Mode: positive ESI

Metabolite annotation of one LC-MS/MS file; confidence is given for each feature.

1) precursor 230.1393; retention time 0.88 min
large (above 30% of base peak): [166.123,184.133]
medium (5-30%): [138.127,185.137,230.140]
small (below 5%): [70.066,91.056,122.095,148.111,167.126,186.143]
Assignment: Ion C11H20NO4+, likely [M+H]+ of C11H19NO4; structure open. Class: Carboxylic acids and derivatives.
Fragment ions: 230.140: precursor; 184.133: C10H18NO2+ (loss of CH2O2); 166.123: C10H16NO+ (loss of CH2O2 + H2O); 138.127: C9H16N+ (loss of C2H4O4)

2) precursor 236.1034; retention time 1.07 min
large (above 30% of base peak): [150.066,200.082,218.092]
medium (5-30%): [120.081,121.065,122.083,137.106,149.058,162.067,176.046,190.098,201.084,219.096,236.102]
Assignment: Ion C11H14N3O3+, likely [M+H]+ of C11H13N3O3; structure open. Class: Carboxylic acids and derivatives.
Fragment ions: 236.102: precursor; 218.092: C11H12N3O2+ (loss of H2O); 200.082: C11H10N3O+ (loss of 2 H2O); 190.098: C10H12N3O+ (loss of CH2O2); 176.046: C8H6N3O2+ (loss of C3H8O); 162.067: C8H8N3O+ (loss of C3H6O2); 150.066: C7H8N3O+ (loss of C4H6O2); 137.106: C8H13N2+ (loss of C3HNO3); 121.065: C8H9O+; 120.081: C8H10N+
Ranked candidates for C11H13N3O3 [M+H]+: O=C(O)CCCNc1nc2ccc(O)cc2[nH]1 (in silico) (0.18); none of these (0.82)

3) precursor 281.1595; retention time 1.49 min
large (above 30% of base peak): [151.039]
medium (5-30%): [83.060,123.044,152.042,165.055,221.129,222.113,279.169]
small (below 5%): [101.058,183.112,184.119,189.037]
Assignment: Ion C13H21N4O3+, likely [M+H]+ of C13H20N4O3; structure open.
Fragment ions: 222.113: C12H16NO3+ (loss of CH5N3); 221.129: C12H17N2O2+ (loss of CH4N2O); 183.112: C9H15N2O2+ (loss of C4H6N2O); 165.055: C9H9O3+; 151.039: C8H7O3+; 123.044: C7H7O2+; 83.060: C4H7N2+
Ranked candidates for C13H20N4O3 [M+H]+: COc1cc(C(=O)NCCCCNC(=N)N)ccc1O (in silico) (0.10); none of these (0.90)

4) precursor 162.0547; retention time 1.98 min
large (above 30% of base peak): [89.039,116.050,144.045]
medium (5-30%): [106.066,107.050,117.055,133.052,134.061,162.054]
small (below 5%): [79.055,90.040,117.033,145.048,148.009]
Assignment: Ion formula C9H8NO2+; adduct and structure open.
Fragment ions: 162.054: precursor; 144.045: C9H6NO+ (loss of H2O); 134.061: C8H8NO+ (loss of CO); 116.050: C8H6N+ (loss of CH2O2); 107.050: C7H7O+ (loss of C2HNO); 106.066: C7H8N+ (loss of C2O2); 89.039: C7H5+ (loss of C2H3NO2); 79.055: C6H7+ (loss of C3HNO2)

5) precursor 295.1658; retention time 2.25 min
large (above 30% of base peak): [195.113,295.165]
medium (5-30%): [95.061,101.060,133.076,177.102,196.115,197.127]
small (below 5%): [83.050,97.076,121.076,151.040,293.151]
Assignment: Ion formula C15H23N2O4+; adduct and structure open.
Fragment ions: 295.165: precursor; 197.127: C10H17N2O2+ (loss of C5H6O2); 195.113: C10H15N2O2+; 177.102: C10H13N2O+; 133.076: C8H9N2+; 101.060: C5H9O2+; 97.076: C5H9N2+; 95.061: C5H7N2+; 83.050: C5H7O+

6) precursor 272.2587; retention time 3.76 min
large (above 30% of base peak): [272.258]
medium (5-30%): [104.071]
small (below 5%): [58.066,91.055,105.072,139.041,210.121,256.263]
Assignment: Ion formula C16H34NO2+; adduct and structure open.
Fragment ions: 272.258: precursor; 104.071: C4H10NO2+; 91.055: C7H7+; 58.066: C3H8N+
Ranked candidates for C16H33NO2 [M+H]+: 2-(Dodecyldimethylammonio)acetate, CCCCCCCCCCCC[N+](C)(C)CC(=O)[O-] (0.30); none of these (0.70)

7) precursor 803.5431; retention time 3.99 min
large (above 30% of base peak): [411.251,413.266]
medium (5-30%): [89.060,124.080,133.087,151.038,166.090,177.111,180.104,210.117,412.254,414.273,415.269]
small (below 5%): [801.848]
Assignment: Ion formula C48H76NaO8+; adduct and structure open.

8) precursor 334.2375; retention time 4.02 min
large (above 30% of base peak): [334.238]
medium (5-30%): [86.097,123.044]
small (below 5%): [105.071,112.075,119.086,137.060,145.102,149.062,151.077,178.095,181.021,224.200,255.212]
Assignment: Ion C20H32NO3+, likely [M+H]+ of C20H31NO3; structure open. Class: Piperidines.
Fragment ions: 334.238: precursor; 255.212: C19H27+ (loss of CH5NO3); 224.200: C14H26NO+; 145.102: C11H13+; 137.060: C8H9O2+; 123.044: C7H7O2+; 119.086: C9H11+; 112.075: C6H10NO+; 105.071: C8H9+; 86.097: C5H12N+
Ranked candidates for C20H31NO3 [M+H]+: O=C(CCCCCCCCc1ccc(O)c(O)c1)N1CCCCC1 (in silico) (0.21); none of these (0.79)

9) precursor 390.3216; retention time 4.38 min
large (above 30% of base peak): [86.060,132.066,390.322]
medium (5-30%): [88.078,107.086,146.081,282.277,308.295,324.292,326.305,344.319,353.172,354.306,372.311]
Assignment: Ion C21H44NO5+, likely [M+H]+ of C21H43NO5; structure open.
Fragment ions: 390.322: precursor; 372.311: C21H42NO4+ (loss of H2O); 344.319: C20H42NO3+ (loss of CH2O2); 326.305: C20H40NO2+ (loss of CH2O2 + H2O); 324.292: C20H38NO2+ (loss of CH6O3); 308.295: C20H38NO+ (loss of CH6O4); 282.277: C18H36NO+; 146.081: C6H12NO3+; 132.066: C5H10NO3+; 107.086: C8H11+; 86.060: C4H8NO+
Ranked candidates for C21H43NO5 [M+H]+: CCCCCCCCCCCCCCC(O)C(O)C(CO)NC(C)C(=O)O (in silico) (0.18); none of these (0.82)

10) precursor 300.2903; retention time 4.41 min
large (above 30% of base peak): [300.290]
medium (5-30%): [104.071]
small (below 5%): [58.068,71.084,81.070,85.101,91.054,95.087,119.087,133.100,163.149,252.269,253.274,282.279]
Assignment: Ion C18H38NO2+, likely [M+H]+ of C18H37NO2; structure open.
Fragment ions: 300.290: precursor; 282.279: C18H36NO+ (loss of H2O); 252.269: C17H34N+ (loss of CH4O2); 163.149: C12H19+; 133.100: C10H13+; 119.087: C9H11+; 104.071: C4H10NO2+; 95.087: C7H11+; 91.054: C7H7+; 85.101: C6H13+; 81.070: C6H9+

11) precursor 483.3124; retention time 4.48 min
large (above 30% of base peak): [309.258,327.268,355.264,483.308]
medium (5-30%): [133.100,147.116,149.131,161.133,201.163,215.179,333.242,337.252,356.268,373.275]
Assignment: Ion formula C30H43O5+; adduct and structure open.
Fragment ions: 483.308: precursor; 373.275: C24H37O3+; 355.264: C24H35O2+; 337.252: C24H33O+; 333.242: C21H33O3+; 327.268: C23H35O+; 309.258: C23H33+; 215.179: C16H23+; 201.163: C15H21+; 161.133: C12H17+; 149.131: C11H17+; 147.116: C11H15+; 133.100: C10H13+

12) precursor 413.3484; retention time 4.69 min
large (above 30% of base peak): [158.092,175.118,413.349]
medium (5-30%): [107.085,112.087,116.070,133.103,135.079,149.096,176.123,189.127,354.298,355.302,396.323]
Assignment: C22H44N4O3, [M+H]+: C16:0 N-Acyl Arginine or an isomer (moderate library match). CCCCCCCCCCCCCCCC(=O)NC(CCCN=C(N)N)C(=O)O Chain isomers are possible.
Fragment ions: 413.349: precursor; 396.323: C22H42N3O3+ (loss of NH3); 354.298: C21H40NO3+ (loss of CH5N3); 175.118: C6H15N4O2+; 158.092: C6H12N3O2+; 116.070: C5H10NO2+; 112.087: C5H10N3+

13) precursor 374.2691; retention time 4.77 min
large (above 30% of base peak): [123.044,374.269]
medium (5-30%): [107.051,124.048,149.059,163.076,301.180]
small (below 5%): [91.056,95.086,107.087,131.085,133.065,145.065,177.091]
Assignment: Ion formula C23H36NO3+; adduct and structure open.
Fragment ions: 374.269: precursor; 301.180: C19H25O3+ (loss of C4H11N); 163.076: C10H11O2+; 149.059: C9H9O2+; 123.044: C7H7O2+; 107.051: C7H7O+

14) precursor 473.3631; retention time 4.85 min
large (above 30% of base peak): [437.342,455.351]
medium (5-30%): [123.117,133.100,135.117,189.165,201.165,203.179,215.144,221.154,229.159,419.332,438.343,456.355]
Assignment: Ion formula C30H49O4+; adduct and structure open.
Fragment ions: 455.351: C30H47O3+ (loss of H2O); 437.342: C30H45O2+ (loss of 2 H2O); 419.332: C30H43O+ (loss of 3 H2O); 229.159: C16H21O+; 221.154: C14H21O2+; 215.144: C15H19O+; 203.179: C15H23+; 201.165: C15H21+; 189.165: C14H21+; 135.117: C10H15+; 133.100: C10H13+; 123.117: C9H15+

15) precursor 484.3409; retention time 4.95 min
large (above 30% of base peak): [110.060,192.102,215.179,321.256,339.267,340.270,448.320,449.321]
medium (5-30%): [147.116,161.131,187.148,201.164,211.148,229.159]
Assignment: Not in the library, but it fragments like Phe-DCA (CC(CCC(=O)NC(Cc1ccccc1)C(=O)O)C1CCC2C3CCC4CC(O)CCC4(C)C3CC(O)C12C) offset by -56.0262 = -C3H4O. 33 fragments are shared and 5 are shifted. So [M+H]+ of C30H45NO4. Treat the relationship as a lead only.
Fragment ions: 448.320: C30H42NO2+ (loss of 2 H2O); 339.267: C24H35O+; 321.256: C24H33+; 229.159: C16H21O+; 215.179: C16H23+; 211.148: C16H19+; 201.164: C15H21+; 192.102: C11H14NO2+; 187.148: C14H19+; 161.131: C12H17+; 147.116: C11H15+; 110.060: C6H8NO+

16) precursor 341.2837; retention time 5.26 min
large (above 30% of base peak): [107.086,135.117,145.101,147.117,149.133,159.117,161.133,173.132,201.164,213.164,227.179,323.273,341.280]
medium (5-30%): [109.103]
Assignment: Ion formula C24H37O+; adduct and structure open.
Fragment ions: 323.273: C24H35+ (loss of H2O); 227.179: C17H23+; 213.164: C16H21+; 201.164: C15H21+; 173.132: C13H17+; 161.133: C12H17+; 159.117: C12H15+; 149.133: C11H17+; 147.117: C11H15+; 145.101: C11H13+; 135.117: C10H15+; 107.086: C8H11+

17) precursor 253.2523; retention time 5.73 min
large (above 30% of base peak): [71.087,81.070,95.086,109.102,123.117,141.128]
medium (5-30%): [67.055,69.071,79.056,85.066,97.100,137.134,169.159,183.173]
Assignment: Ion formula C17H33O+; adduct and structure open.
Fragment ions: 183.173: C12H23O+ (loss of C5H10); 169.159: C11H21O+ (loss of C6H12); 141.128: C9H17O+; 123.117: C9H15+; 109.102: C8H13+; 97.100: C7H13+; 95.086: C7H11+; 85.066: C5H9O+; 81.070: C6H9+; 71.087: C5H11+; 69.071: C5H9+; 67.055: C5H7+
Ranked candidates for C17H34O2 [M+H-H2O]+: 5-hydroxyheptadecan-2-one, CCCCCCCCCCCCC(O)CCC(C)=O (0.17); 2-hydroxyheptadecan-4-one, CCCCCCCCCCCCCC(=O)CC(C)O (0.05); none of these (0.78)

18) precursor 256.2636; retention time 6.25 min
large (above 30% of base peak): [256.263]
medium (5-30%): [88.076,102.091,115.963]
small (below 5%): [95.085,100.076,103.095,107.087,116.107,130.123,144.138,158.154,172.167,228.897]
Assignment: Ion formula C16H34NO+; adduct and structure open. Possibly formed in the source.
Fragment ions: 256.263: precursor; 158.154: C9H20NO+ (loss of C7H14); 144.138: C8H18NO+; 130.123: C7H16NO+; 116.107: C6H14NO+; 107.087: C8H11+; 102.091: C5H12NO+; 100.076: C5H10NO+; 95.085: C7H11+; 88.076: C4H10NO+

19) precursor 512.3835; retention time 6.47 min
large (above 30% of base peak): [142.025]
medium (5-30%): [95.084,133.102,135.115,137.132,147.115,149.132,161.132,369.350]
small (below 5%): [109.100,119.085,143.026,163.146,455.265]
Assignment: Ion C29H55NO4P+, likely [M+H]+ of C29H54NO4P; structure open.
Fragment ions: 369.350: C27H45+; 161.132: C12H17+; 149.132: C11H17+; 142.025: C2H9NO4P+; 137.132: C10H17+; 133.102: C10H13+; 119.085: C9H11+; 95.084: C7H11+
Ranked candidates for C29H54NO4P [M+H]+: CC(C)CCCC(C)C1CCC2C3CCC4CC(OP(=O)(O)OCCN)CCC4(C)C3CCC12C (in silico) (0.16); none of these (0.84)

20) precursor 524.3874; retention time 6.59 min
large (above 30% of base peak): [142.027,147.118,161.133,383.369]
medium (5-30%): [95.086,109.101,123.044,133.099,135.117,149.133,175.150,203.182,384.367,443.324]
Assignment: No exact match. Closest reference: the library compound, CC(C)CCCC(C)C1CCC2C3CC=C4CC(OP(=O)(O)OCCN)CCC4(C)C3CCC12C ([M+H]+ 510.3707), shifted by +14.0157 (+CH2). (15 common, 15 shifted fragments) So [M+H]+ of C30H54NO4P. Reads as one more CH2 (methylated form or homolog). The scaffold is a hypothesis.
Fragment ions: 383.369: C28H47+; 161.133: C12H17+; 149.133: C11H17+; 147.118: C11H15+; 142.027: C2H9NO4P+; 135.117: C10H15+; 109.101: C8H13+; 95.086: C7H11+

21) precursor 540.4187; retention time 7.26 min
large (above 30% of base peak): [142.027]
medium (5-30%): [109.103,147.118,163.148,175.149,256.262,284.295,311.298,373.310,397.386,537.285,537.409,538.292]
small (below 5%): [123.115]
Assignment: Ion formula C31H59NO4P+; adduct and structure open.
Fragment ions: 397.386: C29H49+; 284.295: C18H38NO+; 256.262: C16H34NO+; 175.149: C13H19+; 163.148: C12H19+; 142.027: C2H9NO4P+
Ranked candidates: CCC(CCC(C)C1CCC2C3CCC4CC(OP(=O)(O)OCCN)CCC4(C)C3CCC12C)C(C)C as [M+H]+ (0.15); CCOP(=O)(OCC)OC1CCC2(C)C(=CCC3C2CCC2(C)C(C(C)CCCC(C)C)CCC32)C1 as [M+NH4]+ (0.04); none of these (0.81)

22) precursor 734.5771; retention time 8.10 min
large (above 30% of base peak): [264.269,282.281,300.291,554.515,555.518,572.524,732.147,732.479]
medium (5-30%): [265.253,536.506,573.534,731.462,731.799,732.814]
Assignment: Ion C40H80NO10+, likely [M+H]+ of C40H79NO10; structure open.
Fragment ions: 572.524: C34H70NO5+; 555.518: C38H67O2+; 554.515: C34H68NO4+; 536.506: C34H66NO3+; 300.291: C18H38NO2+; 282.281: C18H36NO+; 265.253: C18H33O+; 264.269: C18H34N+

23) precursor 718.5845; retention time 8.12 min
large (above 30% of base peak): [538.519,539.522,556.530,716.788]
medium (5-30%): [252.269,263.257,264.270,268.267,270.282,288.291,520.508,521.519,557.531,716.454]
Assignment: Ion C40H80NO9+, likely [M+H]+ of C40H79NO9; structure open.
Fragment ions: 556.530: C34H70NO4+; 539.522: C38H67O+; 538.519: C34H68NO3+; 520.508: C34H66NO2+; 288.291: C17H38NO2+; 264.270: C18H34N+; 252.269: C17H34N+

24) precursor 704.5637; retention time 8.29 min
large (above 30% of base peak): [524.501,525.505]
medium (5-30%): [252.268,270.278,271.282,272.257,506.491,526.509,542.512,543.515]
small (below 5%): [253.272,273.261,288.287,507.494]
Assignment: Ion C39H78NO9+, likely [M+H]+ of C39H77NO9; structure open. Class: Sphingolipids.
Fragment ions: 542.512: C33H68NO4+; 524.501: C33H66NO3+; 506.491: C33H64NO2+; 272.257: C16H34NO2+; 270.278: C17H36NO+; 252.268: C17H34N+

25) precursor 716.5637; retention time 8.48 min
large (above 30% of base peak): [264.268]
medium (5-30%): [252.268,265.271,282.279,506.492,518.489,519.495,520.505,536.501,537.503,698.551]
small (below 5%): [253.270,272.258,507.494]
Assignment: Tentative: HexCer 34:1;O3 (C40H77NO9, [M+H]+). Sum composition; the individual chains are not resolved.
Fragment ions: 536.501: C34H66NO3+; 518.489: C34H64NO2+; 506.492: C33H64NO2+; 282.279: C18H36NO+; 272.258: C16H34NO2+; 264.268: C18H34N+; 252.268: C17H34N+

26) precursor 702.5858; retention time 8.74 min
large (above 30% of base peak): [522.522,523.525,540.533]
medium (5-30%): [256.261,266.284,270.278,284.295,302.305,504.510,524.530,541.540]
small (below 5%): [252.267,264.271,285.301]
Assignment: Level 3: C40H79NO8 | [M+H]+ | HexCer 34:0;O2 or isomer. Only the total of carbons and double bonds is known.
Fragment ions: 540.533: C34H70NO3+; 522.522: C34H68NO2+; 504.510: C34H66NO+; 284.295: C18H38NO+; 266.284: C18H36N+

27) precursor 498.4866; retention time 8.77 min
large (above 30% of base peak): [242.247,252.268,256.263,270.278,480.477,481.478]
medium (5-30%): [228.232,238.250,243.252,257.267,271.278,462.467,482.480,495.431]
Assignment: Ion C31H64NO3+, likely [M+H]+ of C31H63NO3; structure open. Class: Sphingolipids.
Fragment ions: 480.477: C31H62NO2+ (loss of H2O); 462.467: C31H60NO+ (loss of 2 H2O); 270.278: C17H36NO+; 256.263: C16H34NO+; 252.268: C17H34N+; 242.247: C15H32NO+; 228.232: C14H30NO+

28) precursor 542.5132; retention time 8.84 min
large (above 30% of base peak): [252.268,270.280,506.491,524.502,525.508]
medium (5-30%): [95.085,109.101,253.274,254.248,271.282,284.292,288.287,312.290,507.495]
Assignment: Ion C33H68NO4+, likely [M+H]+ of C33H67NO4; structure open.
Fragment ions: 524.502: C33H66NO3+ (loss of H2O); 506.491: C33H64NO2+ (loss of 2 H2O); 312.290: C19H38NO2+; 288.287: C17H38NO2+; 270.280: C17H36NO+; 254.248: C16H32NO+; 252.268: C17H34N+; 109.101: C8H13+; 95.085: C7H11+

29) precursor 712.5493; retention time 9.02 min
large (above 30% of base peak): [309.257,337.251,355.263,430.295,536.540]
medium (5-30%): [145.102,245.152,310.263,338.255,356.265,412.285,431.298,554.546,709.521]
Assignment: Ion C44H74NO6+, likely [M+H]+ of C44H73NO6; structure open.
Fragment ions: 430.295: C26H40NO4+; 412.285: C26H38NO3+; 355.263: C24H35O2+; 337.251: C24H33O+; 309.257: C23H33+; 245.152: C16H21O2+; 145.102: C11H13+
Ranked candidates for C44H73NO6 [M+H]+: CCCCCCCCC=CCCCCCCCC(=O)OC1CCC2(C)C(CCC3C2CC(=O)C2(C)C(C(C)CCC(=O)NCC(=O)O)CCC32)C1 (in silico) (0.16); none of these (0.84)

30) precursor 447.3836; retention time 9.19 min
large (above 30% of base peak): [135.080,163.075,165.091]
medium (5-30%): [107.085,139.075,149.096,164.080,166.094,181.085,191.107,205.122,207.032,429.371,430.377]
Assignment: Ion formula C29H51O3+; adduct and structure open. Class: Prenol lipids.
Fragment ions: 429.371: C29H49O2+ (loss of H2O); 205.122: C13H17O2+; 191.107: C12H15O2+; 181.085: C10H13O3+; 165.091: C10H13O2+; 163.075: C10H11O2+; 149.096: C10H13O+; 139.075: C8H11O2+; 135.080: C9H11O+; 107.085: C8H11+

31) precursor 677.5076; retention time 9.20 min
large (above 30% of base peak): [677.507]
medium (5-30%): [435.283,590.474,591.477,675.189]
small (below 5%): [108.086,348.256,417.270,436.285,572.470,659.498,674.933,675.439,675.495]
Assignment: Ion C37H70N2NaO7+, likely [M+Na]+ of C37H70N2O7; structure open. Class: Carboxylic acids and derivatives.
Fragment ions: 677.507: precursor; 659.498: C37H68N2NaO6+ (loss of H2O); 591.477: C35H63N2O5+ (loss of C2H7NaO2); 572.470: C36H62NO4+; 435.283: C22H40N2NaO5+; 417.270: C22H38N2NaO4+
Ranked candidates for C37H70N2O7 [M+Na]+: CC(C)CCCCCCCCCCCC(=O)OC(CCCCCCCCCCCC(C)C)CC(=O)NCC(=O)NC(CO)C(=O)O (0.48); NAGlySer 15:0/17:0, CCCCCCCCCCCCCCC(=O)OC(CCCCCCCC)CCCCCCCC(=O)NCC(=O)NC(CO)C(=O)O (0.11); CCCC(C)CCCCCCCCCC(CC(=O)NCC(=O)NC(CO)C(=O)O)OC(=O)CCCCCCCCCCCC(C)C (0.06); none of these (0.35)

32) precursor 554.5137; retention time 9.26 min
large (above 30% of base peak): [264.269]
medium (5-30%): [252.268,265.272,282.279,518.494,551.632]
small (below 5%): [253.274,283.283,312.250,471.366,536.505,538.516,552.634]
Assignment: Ion C34H68NO4+, likely [M+H]+ of C34H67NO4; structure open.
Fragment ions: 518.494: C34H64NO2+ (loss of 2 H2O); 282.279: C18H36NO+; 264.269: C18H34N+; 252.268: C17H34N+

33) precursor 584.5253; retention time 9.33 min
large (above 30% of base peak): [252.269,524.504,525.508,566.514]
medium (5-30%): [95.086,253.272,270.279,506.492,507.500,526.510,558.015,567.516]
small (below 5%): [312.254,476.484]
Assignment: Ion C35H70NO5+, likely [M+H]+ of C35H69NO5; structure open.
Fragment ions: 566.514: C35H68NO4+ (loss of H2O); 524.504: C33H66NO3+ (loss of C2H4O2); 506.492: C33H64NO2+ (loss of C2H6O3); 476.484: C32H62NO+; 312.254: C18H34NO3+; 270.279: C17H36NO+; 252.269: C17H34N+; 95.086: C7H11+
